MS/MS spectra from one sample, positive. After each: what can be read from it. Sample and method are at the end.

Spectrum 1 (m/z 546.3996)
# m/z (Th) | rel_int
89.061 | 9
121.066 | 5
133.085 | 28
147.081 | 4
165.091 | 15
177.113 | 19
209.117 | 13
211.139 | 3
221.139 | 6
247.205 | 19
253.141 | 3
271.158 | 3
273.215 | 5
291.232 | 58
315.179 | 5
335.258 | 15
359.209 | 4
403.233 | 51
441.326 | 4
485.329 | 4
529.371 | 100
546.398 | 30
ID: Assigned ions: 529.371 C29H53O8+, 291.232 C19H31O2+. Ion C29H56NO8+, likely [M+NH4]+ of C29H52O8; structure open. Class: Benzene and substituted derivatives. tR 1343 s.
Chance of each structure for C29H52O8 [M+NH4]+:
CCCCCCC(C)(C)c1ccc(OCCOCCOCCOCCOCCOCCOCCO)cc1: 0.31
CCCCCCCCCc1ccc(OCCOCCOCCOCCOCCOCCOCCO)cc1: 0.15
CCC(C)CCC(CC)c1ccc(OCCOCCOCCOCCOCCOCCOCCO)cc1: 0.05
CC(C)CCCCCCc1ccc(OCCOCCOCCOCCOCCOCCOCCO)cc1: 0.04
none of these: 0.45

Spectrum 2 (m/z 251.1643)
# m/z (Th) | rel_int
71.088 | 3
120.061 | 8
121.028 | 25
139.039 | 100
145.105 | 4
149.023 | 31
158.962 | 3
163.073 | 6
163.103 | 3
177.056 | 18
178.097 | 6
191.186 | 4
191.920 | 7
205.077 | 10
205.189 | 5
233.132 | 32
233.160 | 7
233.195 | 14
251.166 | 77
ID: Fragments: 139.039 C7H7O3+, 121.028 C7H5O2+. Ion C15H23O3+, likely [M+H]+ of C15H22O3; structure open. Class: Benzene and substituted derivatives. tR 1348 s.
Chance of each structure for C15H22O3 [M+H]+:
2-Ethylhexyl salicylate, CCCCC(CC)COC(=O)c1ccccc1O: 0.30
Octylparaben, CCCCCCCCOC(=O)c1ccc(O)cc1: 0.25
2-Ethylhexylparaben, CCCCC(CC)COC(=O)c1ccc(O)cc1: 0.07
6-methylheptyl 4-hydroxybenzoate, CC(C)CCCCCOC(=O)c1ccc(O)cc1: 0.03
none of these: 0.35

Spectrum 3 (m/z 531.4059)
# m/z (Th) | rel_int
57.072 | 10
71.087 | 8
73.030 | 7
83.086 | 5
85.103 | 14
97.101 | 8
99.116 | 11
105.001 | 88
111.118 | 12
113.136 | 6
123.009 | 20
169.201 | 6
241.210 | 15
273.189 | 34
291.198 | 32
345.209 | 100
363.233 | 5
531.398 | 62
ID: C30H58O5S, [M+H]+, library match (level 2). SMILES CCCCCCCCCCCCOC(=O)CCSCCC(=O)OCCCCCCC(O)CCCCC Chain, branch and double-bond positions are not determined. Compound class: Carboxylic acids and derivatives. tR 1663 s.

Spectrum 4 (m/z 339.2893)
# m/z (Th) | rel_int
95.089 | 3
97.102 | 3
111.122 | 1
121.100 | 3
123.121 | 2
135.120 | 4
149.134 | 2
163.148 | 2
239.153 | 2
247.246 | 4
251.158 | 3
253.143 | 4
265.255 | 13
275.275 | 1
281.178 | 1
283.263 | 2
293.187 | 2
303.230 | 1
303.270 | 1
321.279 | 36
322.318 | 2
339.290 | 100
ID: Fragments: 321.279 C21H37O2+, 265.255 C18H33O+, 97.102 C7H13+. Composition C21H39O3+; not identified further. tR 1435 s.

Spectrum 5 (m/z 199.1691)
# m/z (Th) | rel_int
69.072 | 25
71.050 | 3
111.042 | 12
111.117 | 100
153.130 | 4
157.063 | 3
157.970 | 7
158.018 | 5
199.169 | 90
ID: Assigned ions: 111.117 C8H15+, 69.072 C5H9+. Composition C12H23O2+; not identified further. tR 1350 s.

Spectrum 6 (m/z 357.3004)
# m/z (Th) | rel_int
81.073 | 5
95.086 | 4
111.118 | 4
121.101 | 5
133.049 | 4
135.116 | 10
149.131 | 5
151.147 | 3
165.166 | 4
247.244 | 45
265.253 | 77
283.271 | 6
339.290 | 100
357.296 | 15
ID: Lipid MG 18:1 (C21H40O4, [M+H]+); chains and positions are not fixed. tR 1433 s.

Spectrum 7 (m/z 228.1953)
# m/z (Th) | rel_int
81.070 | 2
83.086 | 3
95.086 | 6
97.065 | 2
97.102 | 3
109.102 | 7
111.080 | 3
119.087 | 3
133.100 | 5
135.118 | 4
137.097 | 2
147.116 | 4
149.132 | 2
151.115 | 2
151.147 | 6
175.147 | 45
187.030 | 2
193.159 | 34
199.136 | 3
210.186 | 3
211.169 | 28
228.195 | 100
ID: Fragments: 193.159 C13H21O+, 175.147 C13H19+. Composition C13H26NO2+; not identified further. Class: Fatty Acyls. tR 1481 s.

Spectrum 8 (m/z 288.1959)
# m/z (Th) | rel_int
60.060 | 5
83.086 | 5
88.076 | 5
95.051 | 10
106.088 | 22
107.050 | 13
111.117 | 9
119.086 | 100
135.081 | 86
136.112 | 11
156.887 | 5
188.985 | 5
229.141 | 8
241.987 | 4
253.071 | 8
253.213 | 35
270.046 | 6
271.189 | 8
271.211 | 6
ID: Main product ions: 135.081 C9H11O+, 119.086 C9H11+. Composition C18H26NO2+; not identified further. Class: Benzene and substituted derivatives. tR 1426 s.

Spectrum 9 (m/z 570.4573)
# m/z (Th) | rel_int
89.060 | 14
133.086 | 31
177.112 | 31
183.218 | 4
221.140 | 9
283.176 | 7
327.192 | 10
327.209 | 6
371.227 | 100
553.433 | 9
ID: Fragment formulas: 553.433 C29H61O9+, 371.227 C16H35O9+, 221.140 C10H21O5+, 177.112 C8H17O4+, 133.086 C6H13O3+, 89.060 C4H9O2+. Ion C29H64NO9+, likely [M+NH4]+ of C29H60O9; structure open. tR 1363 s.
Chance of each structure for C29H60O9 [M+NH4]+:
CCCCCCCCCCCC(C)OCCOCCOCCOCCOCCOCCOCCOCCO: 0.23
CCCCCCCCCCCCCOCCOCCOCCOCCOCCOCCOCCOCCO: 0.06
CCCCCCC(CCCCCC)OCCOCCOCCOCCOCCOCCOCCOCCO (in silico): 0.03
none of these: 0.68

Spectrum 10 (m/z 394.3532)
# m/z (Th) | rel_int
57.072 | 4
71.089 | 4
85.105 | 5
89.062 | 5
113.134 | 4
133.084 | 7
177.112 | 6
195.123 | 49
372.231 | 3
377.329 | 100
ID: Composition C21H48NO5+; not identified further. Another ion of the same compound would help confirm this. tR 1332 s.

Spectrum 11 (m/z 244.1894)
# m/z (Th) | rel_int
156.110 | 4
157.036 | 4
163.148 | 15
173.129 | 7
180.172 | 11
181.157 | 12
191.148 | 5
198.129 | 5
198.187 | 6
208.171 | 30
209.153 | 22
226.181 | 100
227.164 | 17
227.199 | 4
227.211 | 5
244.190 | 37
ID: Fragment formulas: 227.164 C13H23O3+, 226.181 C13H24NO2+, 209.153 C13H21O2+, 208.171 C13H22NO+, 198.187 C12H24NO+, 163.148 C12H19+. Composition C13H26NO3+; not identified further. tR 1463 s.

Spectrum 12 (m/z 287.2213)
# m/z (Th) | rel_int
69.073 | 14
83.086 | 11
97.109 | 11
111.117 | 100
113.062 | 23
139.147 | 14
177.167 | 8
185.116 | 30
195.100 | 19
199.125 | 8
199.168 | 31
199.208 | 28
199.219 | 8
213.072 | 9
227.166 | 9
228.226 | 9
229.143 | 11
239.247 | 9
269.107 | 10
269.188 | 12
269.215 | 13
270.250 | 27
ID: Main product ions: 229.143 C12H21O4+, 199.208 C13H27O+, 199.168 C12H23O2+, 185.116 C10H17O3+, 113.062 C6H9O2+, 111.117 C8H15+. Composition C16H31O4+; not identified further. tR 1408 s.
Chance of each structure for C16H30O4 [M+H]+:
2,2,4-Trimethyl-1,3-pentadienol diisobutyrate, CC(C)C(=O)OCC(C)(C)C(OC(=O)C(C)C)C(C)C: 0.21
2,4,4-trimethylpentane-1,3-diyl bis(2-methylpropanoate), CC(C)C(=O)OCC(C)C(OC(=O)C(C)C)C(C)(C)C: 0.08
[2,2,4-trimethyl-3-(2-methylpropanoyloxy)pentyl] butanoate, CCCC(=O)OCC(C)(C)C(OC(=O)C(C)C)C(C)C: 0.03
none of these: 0.68

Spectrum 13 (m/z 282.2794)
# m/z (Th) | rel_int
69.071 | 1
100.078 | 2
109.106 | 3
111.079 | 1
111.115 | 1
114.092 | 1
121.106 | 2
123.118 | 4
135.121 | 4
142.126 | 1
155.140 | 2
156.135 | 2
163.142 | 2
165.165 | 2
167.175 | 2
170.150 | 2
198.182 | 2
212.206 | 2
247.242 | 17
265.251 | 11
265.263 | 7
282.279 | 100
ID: Fragments: 265.251 C18H33O+, 247.242 C18H31+, 165.165 C12H21+, 123.118 C9H15+. Composition C18H36NO+; not identified further. tR 1416 s.

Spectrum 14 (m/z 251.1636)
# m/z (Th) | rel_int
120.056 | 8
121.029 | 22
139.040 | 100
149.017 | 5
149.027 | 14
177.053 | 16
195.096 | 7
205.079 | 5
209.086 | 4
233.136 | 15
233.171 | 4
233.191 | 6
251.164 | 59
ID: Fragment formulas: 139.040 C7H7O3+, 121.029 C7H5O2+. Ion C15H23O3+, likely [M+H]+ of C15H22O3; structure open. Class: Benzene and substituted derivatives. tR 1423 s.
Chance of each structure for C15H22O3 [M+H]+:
2-Ethylhexyl salicylate, CCCCC(CC)COC(=O)c1ccccc1O: 0.30
Octylparaben, CCCCCCCCOC(=O)c1ccc(O)cc1: 0.25
2-Ethylhexylparaben, CCCCC(CC)COC(=O)c1ccc(O)cc1: 0.07
6-methylheptyl 4-hydroxybenzoate, CC(C)CCCCCOC(=O)c1ccc(O)cc1: 0.03
none of these: 0.35

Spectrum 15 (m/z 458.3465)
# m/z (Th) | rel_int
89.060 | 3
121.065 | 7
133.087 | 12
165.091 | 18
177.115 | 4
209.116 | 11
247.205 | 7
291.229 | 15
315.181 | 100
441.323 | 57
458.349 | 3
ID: Fragments: 441.323 C25H45O6+, 315.181 C16H27O6+, 165.091 C10H13O2+. Ion C25H48NO6+, likely [M+NH4]+ of C25H44O6; structure open. Class: Benzene and substituted derivatives. tR 1344 s.
Chance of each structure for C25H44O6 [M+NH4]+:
CCCCCCC(C)(C)c1ccc(OCCOCCOCCOCCOCCO)cc1: 0.50
CCCCCCCCCc1ccc(OCCOCCOCCOCCOCCO)cc1: 0.06
CCC(C)CCC(CC)c1ccc(OCCOCCOCCOCCOCCO)cc1: 0.04
CCCCCC(C)(CC)c1ccc(OCCOCCOCCOCCOCCO)cc1: 0.04
none of these: 0.36

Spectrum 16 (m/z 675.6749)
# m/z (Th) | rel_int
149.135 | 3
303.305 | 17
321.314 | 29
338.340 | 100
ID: Main product ions: 338.340 C22H44NO+, 321.314 C22H41O+, 303.305 C22H39+. Composition C44H87N2O2+; not identified further. tR 1544 s.

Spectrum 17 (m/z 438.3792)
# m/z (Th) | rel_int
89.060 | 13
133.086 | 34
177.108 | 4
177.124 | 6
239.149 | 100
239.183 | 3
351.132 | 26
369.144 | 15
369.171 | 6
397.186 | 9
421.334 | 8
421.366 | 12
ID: Ion C23H52NO6+, likely [M+NH4]+ of C23H48O6; structure open. Class: Organooxygen compounds. tR 1369 s.
Chance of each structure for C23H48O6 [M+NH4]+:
2-[2-[2-[2-(2-tridecoxyethoxy)ethoxy]ethoxy]ethoxy]ethanol, CCCCCCCCCCCCCOCCOCCOCCOCCOCCO: 0.11
CCCCCCCCCCCC(C)OCCOCCOCCOCCOCCO (in silico): 0.09
none of these: 0.80

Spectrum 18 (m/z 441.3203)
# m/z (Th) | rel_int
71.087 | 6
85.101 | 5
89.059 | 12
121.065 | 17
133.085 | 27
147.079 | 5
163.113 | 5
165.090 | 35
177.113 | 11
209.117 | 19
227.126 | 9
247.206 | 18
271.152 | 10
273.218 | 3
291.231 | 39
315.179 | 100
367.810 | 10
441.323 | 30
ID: Fragments: 315.179 C16H27O6+, 291.231 C19H31O2+, 209.117 C12H17O3+, 165.090 C10H13O2+. Ion C25H45O6+, likely [M+H]+ of C25H44O6; structure open. Class: Benzene and substituted derivatives. tR 1346 s.
Chance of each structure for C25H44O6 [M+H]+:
CCCCCCC(C)(C)c1ccc(OCCOCCOCCOCCOCCO)cc1: 0.23
CCCCCCCCCc1ccc(OCCOCCOCCOCCOCCO)cc1: 0.22
none of these: 0.55

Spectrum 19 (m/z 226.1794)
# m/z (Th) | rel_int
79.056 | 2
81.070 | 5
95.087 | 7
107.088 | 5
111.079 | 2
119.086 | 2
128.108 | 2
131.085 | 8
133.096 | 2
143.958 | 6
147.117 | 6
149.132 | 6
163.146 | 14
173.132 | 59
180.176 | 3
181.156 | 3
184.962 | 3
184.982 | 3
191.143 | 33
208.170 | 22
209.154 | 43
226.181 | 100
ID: Assigned ions: 209.154 C13H21O2+, 208.170 C13H22NO+, 191.143 C13H19O+, 173.132 C13H17+. Composition C13H24NO2+; not identified further. tR 1480 s.

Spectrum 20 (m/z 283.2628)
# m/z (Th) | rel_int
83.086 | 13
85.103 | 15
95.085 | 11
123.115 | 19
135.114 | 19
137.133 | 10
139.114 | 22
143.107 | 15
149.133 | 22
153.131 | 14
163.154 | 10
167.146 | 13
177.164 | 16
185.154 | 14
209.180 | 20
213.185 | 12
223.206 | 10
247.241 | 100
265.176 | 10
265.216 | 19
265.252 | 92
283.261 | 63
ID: Fragments: 265.252 C18H33O+, 247.241 C18H31+, 149.133 C11H17+, 85.103 C6H13+. Composition C18H35O2+; not identified further. Class: Fatty Acyls. tR 1482 s.

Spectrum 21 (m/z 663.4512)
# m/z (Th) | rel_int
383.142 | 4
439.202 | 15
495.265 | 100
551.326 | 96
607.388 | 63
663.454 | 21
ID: [M+H]+, C42H63O4P, CC(C)(C)c1ccc(OP(=O)(Oc2ccc(C(C)(C)C)cc2C(C)(C)C)Oc2ccc(C(C)(C)C)cc2C(C)(C)C)c(C(C)(C)C)c1, Tris(2,4-di-tert-butylphenyl)phosphate [level 2]. Compound class: Organic phosphoric acids and derivatives. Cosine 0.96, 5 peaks. tR 1748 s.

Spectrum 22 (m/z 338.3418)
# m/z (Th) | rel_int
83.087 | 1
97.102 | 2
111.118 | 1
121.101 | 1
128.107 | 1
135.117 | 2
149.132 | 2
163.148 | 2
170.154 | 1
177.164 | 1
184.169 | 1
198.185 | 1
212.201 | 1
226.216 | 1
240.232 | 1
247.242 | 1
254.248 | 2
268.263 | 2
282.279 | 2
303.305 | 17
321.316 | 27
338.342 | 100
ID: Neutral losses: H3N (ammonia) to 321.316. Lipid FA 22:1 amide (C22H43NO, [M+H]+), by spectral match. The chain is known only by its carbons and double bonds. (fatty acid amide). tR 1542 s.

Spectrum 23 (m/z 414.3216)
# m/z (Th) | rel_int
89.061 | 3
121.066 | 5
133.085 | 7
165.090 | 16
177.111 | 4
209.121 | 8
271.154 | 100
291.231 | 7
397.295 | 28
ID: Fragments: 397.295 C23H41O5+, 271.154 C14H23O5+, 165.090 C10H13O2+. Composition C23H44NO5+; not identified further. tR 1343 s.

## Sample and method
Instrument: TripleTOF 5600
Preparation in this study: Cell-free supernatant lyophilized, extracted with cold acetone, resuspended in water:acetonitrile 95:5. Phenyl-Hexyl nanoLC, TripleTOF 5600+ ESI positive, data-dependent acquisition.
Run details: method: TripleTOF 5600+ positive, Phenyl-Hexyl nanoLC; run type: pooled QC
Study: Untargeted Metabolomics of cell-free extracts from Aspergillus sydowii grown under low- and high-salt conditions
